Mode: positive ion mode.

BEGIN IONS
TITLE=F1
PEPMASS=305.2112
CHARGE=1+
81.070 22 C6H9+
83.086 15 C6H11+
91.054 16 C7H7+
93.070 21 C7H9+
95.086 23 C7H11+
105.070 19 C8H9+
107.086 22 C8H11+
109.065 16 C7H9O+
109.101 20 C8H13+
117.070 12 C9H9+
119.086 21 C9H11+
121.101 15 C9H13+
131.086 16 C10H11+
133.101 21
135.081 14 C9H11O+
143.086 14 C11H11+
145.101 16 C11H13+
147.117 14 C11H15+
149.096 69 C10H13O+
157.101 18 C12H13+
159.117 14 C12H15+
161.096 19 C11H13O+
163.112 29 C11H15O+
171.117 17 C13H15+
173.133 11 C13H17+
175.112 17 C12H15O+
185.133 13 C14H17+
189.091 16 C12H13O2+
199.111 12
213.128 17
231.138 14 C15H19O2+ (C4H10O lost)
245.154 81 C16H21O2+ (C3H8O lost)
273.149 60
273.184 22 C18H25O2+ (CH4O lost)
287.201 18 C19H27O2+ (H2O lost)
305.211 100 C19H29O3+ (precursor)
END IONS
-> Composition C19H29O3+; not identified further. RT 608 s.

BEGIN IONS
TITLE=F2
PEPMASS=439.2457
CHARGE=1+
81.070 16 C6H9+
83.049 4 C5H7O+
83.086 4 C6H11+
85.101 8 C6H13+
93.070 7 C7H9+
95.049 21 C6H7O+
95.086 20 C7H11+
97.101 4
98.984 15 H4O4P+
99.080 2
103.039 2
105.070 3
107.086 5 C8H11+
109.065 8 C7H9O+
109.101 51 C8H13+
111.117 3
119.086 3
121.101 4 C9H13+
123.117 9 C9H15+
133.101 3
135.117 4 C10H15+
137.000 5 C3H6O4P+
137.060 11 C8H9O2+
137.133 2
141.091 6 C8H13O2+
145.101 3
151.112 4 C10H15O+
155.011 50 C3H8O5P+
159.117 6 C12H15+
169.086 14 C9H13O3+
177.128 2
193.159 7 C13H21O+
211.206 5 C14H27O+
229.216 2
285.243 100 C17H33O3+
421.236 10 C20H38O7P+ (H2O lost)
END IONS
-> Composition C20H40O8P+; not identified further. Class: Glycerophospholipids. RT 607 s.

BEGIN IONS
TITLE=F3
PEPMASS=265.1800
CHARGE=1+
79.054 16 C6H7+
81.070 20 C6H9+
91.054 42 C7H7+
93.070 21 C7H9+
95.086 19 C7H11+
97.065 12
105.070 20 C8H9+
107.086 13 C8H11+
109.065 16 C7H9O+
109.101 9 C8H13+
111.081 7
117.070 40 C9H9+
119.086 21 C9H11+
121.065 17 C8H9O+
121.101 11 C9H13+
123.081 19 C8H11O+
131.086 40 C10H11+
133.101 10
135.081 11
141.070 40
145.101 27 C11H13+
147.117 7 C11H15+
149.096 9 C10H13O+
155.086 12
157.101 19
159.117 59 C12H15+
173.133 31 C13H17+ (C3H8O3 lost)
177.091 13 C11H13O2+ (C5H12O lost)
183.117 100 C14H15+ (C2H10O3 lost)
187.148 25 C14H19+ (C2H6O3 lost)
201.128 60 C14H17O+ (C2H8O2 lost)
205.159 16 C14H21O+ (C2H4O2 lost)
215.143 9 C15H19O+ (CH6O2 lost)
229.195 10
233.154 100 C15H21O2+ (CH4O lost)
265.180 30 C16H25O3+ (precursor)
END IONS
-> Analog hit: a known compound | COC(=O)C1=CC(O)C23OC1CC2(C)CCC(C(C)C)O3 | [M+H-2H2O]+ | delta +4.0313 | +H4. 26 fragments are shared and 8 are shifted. That gives C16H25O3+. The formula is firmer than the structure. RT 609 s.

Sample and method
Source given for the study: Ocean Environmental Samples
Acquired on: Q Exactive
Method: Q Exactive
Title: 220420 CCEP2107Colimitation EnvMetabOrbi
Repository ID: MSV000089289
